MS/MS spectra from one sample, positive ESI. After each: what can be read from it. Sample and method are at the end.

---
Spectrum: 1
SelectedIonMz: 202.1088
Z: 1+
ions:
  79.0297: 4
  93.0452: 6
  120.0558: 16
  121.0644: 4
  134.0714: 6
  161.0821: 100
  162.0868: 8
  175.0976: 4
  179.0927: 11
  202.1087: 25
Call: Composition C10H12N5+; not identified further. Retention 7.1 min.
Assigned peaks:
79.0297: C4H3N2+ (C6H9N3 lost)
93.0452: C5H5N2+ (C5H7N3 lost)
120.0558: C6H6N3+ (C4H6N2 lost)
134.0714: C7H8N3+ (C3H4N2 lost)
161.0821: C8H9N4+ (C2H3N lost)
202.1087: precursor

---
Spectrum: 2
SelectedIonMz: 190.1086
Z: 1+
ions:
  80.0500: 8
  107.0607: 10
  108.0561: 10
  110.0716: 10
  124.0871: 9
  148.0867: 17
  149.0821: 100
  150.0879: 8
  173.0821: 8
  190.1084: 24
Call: Composition C9H12N5+; not identified further. Retention 7.0 min.
Assigned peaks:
80.0500: C5H6N+ (C4H6N4 lost)
107.0607: C6H7N2+ (C3H5N3 lost)
108.0561: C5H6N3+ (C4H6N2 lost)
110.0716: C5H8N3+ (C4H4N2 lost)
124.0871: C6H10N3+ (C3H2N2 lost)
148.0867: C8H10N3+ (CH2N2 lost)
149.0821: C7H9N4+ (C2H3N lost)
173.0821: C9H9N4+ (NH3 lost)
190.1084: precursor

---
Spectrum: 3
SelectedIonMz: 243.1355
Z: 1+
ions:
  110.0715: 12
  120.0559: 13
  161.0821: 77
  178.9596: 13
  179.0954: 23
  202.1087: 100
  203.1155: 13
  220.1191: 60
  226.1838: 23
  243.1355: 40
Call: Composition C12H15N6+; not identified further. Another ion of the same compound would help confirm this. Retention 6.9 min.
Assigned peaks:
110.0715: C5H8N3+ (C7H7N3 lost)
120.0559: C6H6N3+ (C6H9N3 lost)
161.0821: C8H9N4+ (C4H6N2 lost)
202.1087: C10H12N5+ (C2H3N lost)
243.1355: precursor

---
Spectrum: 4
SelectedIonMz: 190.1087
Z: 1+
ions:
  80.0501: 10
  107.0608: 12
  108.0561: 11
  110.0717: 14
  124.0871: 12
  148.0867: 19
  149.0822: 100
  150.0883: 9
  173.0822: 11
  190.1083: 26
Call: Composition C9H12N5+; not identified further. Retention 6.9 min.
Assigned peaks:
80.0501: C5H6N+ (C4H6N4 lost)
107.0608: C6H7N2+ (C3H5N3 lost)
108.0561: C5H6N3+ (C4H6N2 lost)
110.0717: C5H8N3+ (C4H4N2 lost)
124.0871: C6H10N3+ (C3H2N2 lost)
148.0867: C8H10N3+ (CH2N2 lost)
149.0822: C7H9N4+ (C2H3N lost)
173.0822: C9H9N4+ (NH3 lost)
190.1083: precursor

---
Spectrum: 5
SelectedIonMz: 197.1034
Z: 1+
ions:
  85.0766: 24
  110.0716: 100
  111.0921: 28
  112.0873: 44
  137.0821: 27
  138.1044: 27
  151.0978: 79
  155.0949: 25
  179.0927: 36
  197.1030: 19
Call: Likely formula C8H12N4O2 ([M+H]+, ion C8H13N4O2+). Retention 7.1 min.
Assigned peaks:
85.0766: C4H9N2+ (C4H4N2O2 lost)
110.0716: C5H8N3+ (C3H5NO2 lost)
111.0921: C6H11N2+ (C2H2N2O2 lost)
112.0873: C5H10N3+ (C3H3NO2 lost)
137.0821: C6H9N4+ (C2H4O2 lost)
151.0978: C7H11N4+ (CH2O2 lost)
179.0927: C8H11N4O+ (H2O lost)
197.1030: precursor
Structure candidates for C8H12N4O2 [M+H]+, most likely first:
2-acetamido-3-(1H-imidazol-5-yl)propanamide, CC(=O)NC(Cc1cnc[nH]1)C(N)=O, p=0.09
N-acetyl-2-amino-3-(1H-imidazol-5-yl)propanamide, CC(=O)NC(=O)C(N)Cc1cnc[nH]1, p=0.06
CC(=N)NC(Cc1cnc[nH]1)C(=O)O (in silico), p=0.03
none of these, p=0.82

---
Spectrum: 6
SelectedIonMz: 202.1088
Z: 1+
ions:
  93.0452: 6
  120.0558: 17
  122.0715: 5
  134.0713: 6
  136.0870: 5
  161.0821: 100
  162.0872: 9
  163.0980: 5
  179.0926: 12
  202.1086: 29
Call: Composition C10H12N5+; not identified further. Retention 6.9 min.
Assigned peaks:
93.0452: C5H5N2+ (C5H7N3 lost)
120.0558: C6H6N3+ (C4H6N2 lost)
122.0715: C6H8N3+ (C4H4N2 lost)
134.0713: C7H8N3+ (C3H4N2 lost)
136.0870: C7H10N3+ (C3H2N2 lost)
161.0821: C8H9N4+ (C2H3N lost)
163.0980: C8H11N4+ (C2HN lost)
202.1086: precursor

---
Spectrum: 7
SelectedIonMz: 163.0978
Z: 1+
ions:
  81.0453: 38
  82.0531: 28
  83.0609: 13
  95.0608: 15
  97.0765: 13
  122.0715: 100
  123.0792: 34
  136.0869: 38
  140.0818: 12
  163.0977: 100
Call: Composition C8H11N4+; not identified further. Retention 6.9 min.
Assigned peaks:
81.0453: C4H5N2+ (C4H6N2 lost)
83.0609: C4H7N2+ (C4H4N2 lost)
95.0608: C5H7N2+ (C3H4N2 lost)
97.0765: C5H9N2+ (C3H2N2 lost)
122.0715: C6H8N3+ (C2H3N lost)
123.0792: C6H9N3+•
136.0869: C7H10N3+ (HCN lost)
163.0977: precursor

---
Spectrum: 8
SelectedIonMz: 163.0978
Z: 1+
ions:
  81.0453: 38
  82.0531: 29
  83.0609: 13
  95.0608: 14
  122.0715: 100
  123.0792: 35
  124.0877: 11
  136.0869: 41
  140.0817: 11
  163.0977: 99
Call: Composition C8H11N4+; not identified further. Retention 6.8 min.
Assigned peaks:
81.0453: C4H5N2+ (C4H6N2 lost)
83.0609: C4H7N2+ (C4H4N2 lost)
95.0608: C5H7N2+ (C3H4N2 lost)
122.0715: C6H8N3+ (C2H3N lost)
123.0792: C6H9N3+•
124.0877: C6H10N3+ (C2HN lost)
136.0869: C7H10N3+ (HCN lost)
163.0977: precursor

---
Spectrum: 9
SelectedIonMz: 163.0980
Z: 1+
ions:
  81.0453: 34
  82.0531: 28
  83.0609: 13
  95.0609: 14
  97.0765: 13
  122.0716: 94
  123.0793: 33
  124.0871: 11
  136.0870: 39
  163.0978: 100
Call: Composition C8H11N4+; not identified further. Retention 7.1 min.
Assigned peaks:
81.0453: C4H5N2+ (C4H6N2 lost)
83.0609: C4H7N2+ (C4H4N2 lost)
95.0609: C5H7N2+ (C3H4N2 lost)
97.0765: C5H9N2+ (C3H2N2 lost)
122.0716: C6H8N3+ (C2H3N lost)
123.0793: C6H9N3+•
124.0871: C6H10N3+ (C2HN lost)
136.0870: C7H10N3+ (HCN lost)
163.0978: precursor

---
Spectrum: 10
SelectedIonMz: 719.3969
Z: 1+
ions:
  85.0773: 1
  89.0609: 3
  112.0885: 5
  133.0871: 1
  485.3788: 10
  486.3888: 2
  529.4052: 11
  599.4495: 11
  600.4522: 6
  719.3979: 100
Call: Not annotated. Retention 6.9 min.

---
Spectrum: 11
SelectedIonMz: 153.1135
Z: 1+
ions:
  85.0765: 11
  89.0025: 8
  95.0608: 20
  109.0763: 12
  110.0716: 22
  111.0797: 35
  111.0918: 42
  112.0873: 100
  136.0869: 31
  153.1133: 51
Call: Composition C7H13N4+; not identified further. Retention 6.9 min.
Assigned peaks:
85.0765: C4H9N2+ (C3H4N2 lost)
95.0608: C5H7N2+ (C2H6N2 lost)
109.0763: C6H9N2+ (CH4N2 lost)
110.0716: C5H8N3+ (C2H5N lost)
111.0918: C6H11N2+ (CH2N2 lost)
112.0873: C5H10N3+ (C2H3N lost)
136.0869: C7H10N3+ (NH3 lost)
153.1133: precursor

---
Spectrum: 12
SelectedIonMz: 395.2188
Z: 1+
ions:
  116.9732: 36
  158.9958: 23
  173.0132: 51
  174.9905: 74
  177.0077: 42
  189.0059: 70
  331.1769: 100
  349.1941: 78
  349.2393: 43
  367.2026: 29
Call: Unassigned. Retention 6.9 min.

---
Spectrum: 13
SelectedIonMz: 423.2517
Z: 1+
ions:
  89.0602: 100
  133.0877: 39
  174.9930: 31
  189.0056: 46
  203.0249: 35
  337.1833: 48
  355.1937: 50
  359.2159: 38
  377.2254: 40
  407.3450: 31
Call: No annotation. Retention 6.9 min.

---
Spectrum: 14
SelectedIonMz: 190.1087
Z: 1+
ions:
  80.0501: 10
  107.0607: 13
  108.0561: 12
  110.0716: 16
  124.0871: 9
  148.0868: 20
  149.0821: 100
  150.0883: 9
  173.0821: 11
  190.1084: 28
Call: Composition C9H12N5+; not identified further. Retention 7.1 min.
Assigned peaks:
80.0501: C5H6N+ (C4H6N4 lost)
107.0607: C6H7N2+ (C3H5N3 lost)
108.0561: C5H6N3+ (C4H6N2 lost)
110.0716: C5H8N3+ (C4H4N2 lost)
124.0871: C6H10N3+ (C3H2N2 lost)
148.0868: C8H10N3+ (CH2N2 lost)
149.0821: C7H9N4+ (C2H3N lost)
173.0821: C9H9N4+ (NH3 lost)
190.1084: precursor

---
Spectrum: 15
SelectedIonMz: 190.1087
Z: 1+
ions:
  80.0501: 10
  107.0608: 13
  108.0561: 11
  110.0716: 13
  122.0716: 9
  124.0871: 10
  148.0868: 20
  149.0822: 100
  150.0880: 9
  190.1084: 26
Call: Composition C9H12N5+; not identified further. Retention 7.2 min.
Assigned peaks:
80.0501: C5H6N+ (C4H6N4 lost)
107.0608: C6H7N2+ (C3H5N3 lost)
108.0561: C5H6N3+ (C4H6N2 lost)
110.0716: C5H8N3+ (C4H4N2 lost)
122.0716: C6H8N3+ (C3H4N2 lost)
124.0871: C6H10N3+ (C3H2N2 lost)
148.0868: C8H10N3+ (CH2N2 lost)
149.0822: C7H9N4+ (C2H3N lost)
190.1084: precursor

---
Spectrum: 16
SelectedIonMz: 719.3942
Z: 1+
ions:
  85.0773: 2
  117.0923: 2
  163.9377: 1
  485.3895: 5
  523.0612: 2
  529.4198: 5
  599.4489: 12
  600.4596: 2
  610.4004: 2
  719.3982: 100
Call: Unknown. Retention 7.1 min.

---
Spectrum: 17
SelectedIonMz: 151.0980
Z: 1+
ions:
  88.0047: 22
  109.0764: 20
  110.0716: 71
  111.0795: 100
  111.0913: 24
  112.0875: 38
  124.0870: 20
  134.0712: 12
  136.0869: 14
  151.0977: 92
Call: Composition C7H11N4+; not identified further. Possibly formed in the source. Retention 7.1 min.
Assigned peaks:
109.0764: C6H9N2+ (CH2N2 lost)
110.0716: C5H8N3+ (C2H3N lost)
111.0913: C6H11N2+ (CN2 lost)
112.0875: C5H10N3+ (C2HN lost)
124.0870: C6H10N3+ (HCN lost)
134.0712: C7H8N3+ (NH3 lost)
151.0977: precursor

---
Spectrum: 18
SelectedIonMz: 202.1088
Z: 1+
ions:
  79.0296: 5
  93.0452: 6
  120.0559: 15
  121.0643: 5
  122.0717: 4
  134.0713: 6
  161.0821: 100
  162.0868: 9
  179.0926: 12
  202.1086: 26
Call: Composition C10H12N5+; not identified further. Retention 6.8 min.
Assigned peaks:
79.0296: C4H3N2+ (C6H9N3 lost)
93.0452: C5H5N2+ (C5H7N3 lost)
120.0559: C6H6N3+ (C4H6N2 lost)
134.0713: C7H8N3+ (C3H4N2 lost)
161.0821: C8H9N4+ (C2H3N lost)
202.1086: precursor

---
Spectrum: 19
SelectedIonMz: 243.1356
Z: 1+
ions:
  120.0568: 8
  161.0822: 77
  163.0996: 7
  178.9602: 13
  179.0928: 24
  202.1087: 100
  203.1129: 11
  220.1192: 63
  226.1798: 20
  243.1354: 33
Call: Composition C12H15N6+; not identified further. Another ion of the same compound would help confirm this. Retention 7.2 min.
Assigned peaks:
161.0822: C8H9N4+ (C4H6N2 lost)
202.1087: C10H12N5+ (C2H3N lost)
243.1354: precursor

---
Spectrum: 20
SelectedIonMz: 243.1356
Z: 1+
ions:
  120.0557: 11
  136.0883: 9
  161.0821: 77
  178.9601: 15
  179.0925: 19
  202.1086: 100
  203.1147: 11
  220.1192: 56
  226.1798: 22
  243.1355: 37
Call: Composition C12H15N6+; not identified further. Another ion of the same compound would help confirm this. Retention 7.1 min.
Assigned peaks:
120.0557: C6H6N3+ (C6H9N3 lost)
161.0821: C8H9N4+ (C4H6N2 lost)
202.1086: C10H12N5+ (C2H3N lost)
243.1355: precursor

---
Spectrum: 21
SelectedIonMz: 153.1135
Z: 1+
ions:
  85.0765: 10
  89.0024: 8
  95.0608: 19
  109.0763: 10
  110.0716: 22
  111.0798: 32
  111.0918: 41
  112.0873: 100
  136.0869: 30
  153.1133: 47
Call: Composition C7H13N4+; not identified further. Retention 7.1 min.
Assigned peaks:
85.0765: C4H9N2+ (C3H4N2 lost)
95.0608: C5H7N2+ (C2H6N2 lost)
109.0763: C6H9N2+ (CH4N2 lost)
110.0716: C5H8N3+ (C2H5N lost)
111.0918: C6H11N2+ (CH2N2 lost)
112.0873: C5H10N3+ (C2H3N lost)
136.0869: C7H10N3+ (NH3 lost)
153.1133: precursor

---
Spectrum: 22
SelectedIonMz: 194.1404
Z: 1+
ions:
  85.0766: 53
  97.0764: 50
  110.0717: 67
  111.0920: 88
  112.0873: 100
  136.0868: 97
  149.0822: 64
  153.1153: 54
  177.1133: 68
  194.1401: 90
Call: Composition C9H16N5+; not identified further. Retention 6.9 min.
Assigned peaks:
85.0766: C4H9N2+ (C5H7N3 lost)
97.0764: C5H9N2+ (C4H7N3 lost)
110.0717: C5H8N3+ (C4H8N2 lost)
111.0920: C6H11N2+ (C3H5N3 lost)
112.0873: C5H10N3+ (C4H6N2 lost)
136.0868: C7H10N3+ (C2H6N2 lost)
149.0822: C7H9N4+ (C2H7N lost)
194.1401: precursor

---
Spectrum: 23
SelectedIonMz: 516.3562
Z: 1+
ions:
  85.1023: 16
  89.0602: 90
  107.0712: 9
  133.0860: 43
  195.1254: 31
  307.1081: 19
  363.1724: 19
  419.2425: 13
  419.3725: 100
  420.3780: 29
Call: Composition C24H54NO8S+; not identified further. Likely class: Organic sulfuric acids and derivatives. Retention 6.9 min.
Assigned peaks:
89.0602: C4H9O2+
107.0712: C4H11O3+
133.0860: C6H13O3+
195.1254: C11H17NO2+•
419.3725: C24H51O5+ (H3NO3S lost)

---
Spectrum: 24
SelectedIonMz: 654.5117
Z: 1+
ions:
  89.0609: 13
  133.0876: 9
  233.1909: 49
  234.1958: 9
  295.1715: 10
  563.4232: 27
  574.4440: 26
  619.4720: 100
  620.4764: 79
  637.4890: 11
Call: No confident match or formula. Retention 7.2 min.

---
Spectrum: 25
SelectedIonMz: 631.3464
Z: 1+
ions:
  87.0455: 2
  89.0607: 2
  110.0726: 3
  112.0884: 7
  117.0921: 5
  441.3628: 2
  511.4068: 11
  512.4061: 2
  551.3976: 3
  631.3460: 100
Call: Not annotated. Retention 7.0 min.

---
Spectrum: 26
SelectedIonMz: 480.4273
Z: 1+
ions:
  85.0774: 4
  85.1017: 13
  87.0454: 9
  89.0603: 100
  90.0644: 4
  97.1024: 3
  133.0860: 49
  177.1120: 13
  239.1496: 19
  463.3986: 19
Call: Likely formula C26H54O6 ([M+NH4]+, ion C26H58NO6+). Likely class: Organooxygen compounds. Retention 6.8 min.
Assigned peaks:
85.1017: C6H13+
239.1496: C10H23O6+
463.3986: C26H55O6+ (NH3 lost)
Structure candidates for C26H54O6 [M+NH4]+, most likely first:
2-[2-[2-[2-(2-hexadecoxyethoxy)ethoxy]ethoxy]ethoxy]ethanol, CCCCCCCCCCCCCCCCOCCOCCOCCOCCOCCO, p=0.30
none of these, p=0.70

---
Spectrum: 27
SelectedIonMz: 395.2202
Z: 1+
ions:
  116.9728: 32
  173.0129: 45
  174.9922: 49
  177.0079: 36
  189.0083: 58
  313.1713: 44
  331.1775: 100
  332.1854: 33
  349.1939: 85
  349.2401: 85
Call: Unknown. Retention 7.0 min.

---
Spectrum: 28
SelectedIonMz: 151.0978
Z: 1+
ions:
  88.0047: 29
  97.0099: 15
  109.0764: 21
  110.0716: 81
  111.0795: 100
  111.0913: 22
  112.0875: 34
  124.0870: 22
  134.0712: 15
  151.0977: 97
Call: Composition C7H11N4+; not identified further. Possibly formed in the source. Retention 7.0 min.
Assigned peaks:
109.0764: C6H9N2+ (CH2N2 lost)
110.0716: C5H8N3+ (C2H3N lost)
111.0913: C6H11N2+ (CN2 lost)
112.0875: C5H10N3+ (C2HN lost)
124.0870: C6H10N3+ (HCN lost)
134.0712: C7H8N3+ (NH3 lost)
151.0977: precursor

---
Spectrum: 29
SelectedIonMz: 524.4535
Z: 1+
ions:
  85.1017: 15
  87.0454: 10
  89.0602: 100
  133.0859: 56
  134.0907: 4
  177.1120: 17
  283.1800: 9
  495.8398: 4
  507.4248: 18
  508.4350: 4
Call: Likely formula C28H58O7 ([M+NH4]+, ion C28H62NO7+). Likely class: Organooxygen compounds. Retention 6.9 min.
Assigned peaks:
85.1017: C6H13+
507.4248: C28H59O7+ (NH3 lost)
Structure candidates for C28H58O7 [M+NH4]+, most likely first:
CCCCCCCCCCCCCCCCOCCOCCOCCOCCOCCOCCO, p=0.52
none of these, p=0.48

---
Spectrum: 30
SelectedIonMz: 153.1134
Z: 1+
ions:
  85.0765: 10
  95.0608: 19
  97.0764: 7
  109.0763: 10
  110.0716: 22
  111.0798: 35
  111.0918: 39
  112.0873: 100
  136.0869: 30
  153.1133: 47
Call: Composition C7H13N4+; not identified further. Retention 7.0 min.
Assigned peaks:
85.0765: C4H9N2+ (C3H4N2 lost)
95.0608: C5H7N2+ (C2H6N2 lost)
97.0764: C5H9N2+ (C2H4N2 lost)
109.0763: C6H9N2+ (CH4N2 lost)
110.0716: C5H8N3+ (C2H5N lost)
111.0918: C6H11N2+ (CH2N2 lost)
112.0873: C5H10N3+ (C2H3N lost)
136.0869: C7H10N3+ (NH3 lost)
153.1133: precursor

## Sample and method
MS platform: Q Exactive
Run type: blank
Dataset: MS Group 4 Person 4.1 through 4.4
Accession: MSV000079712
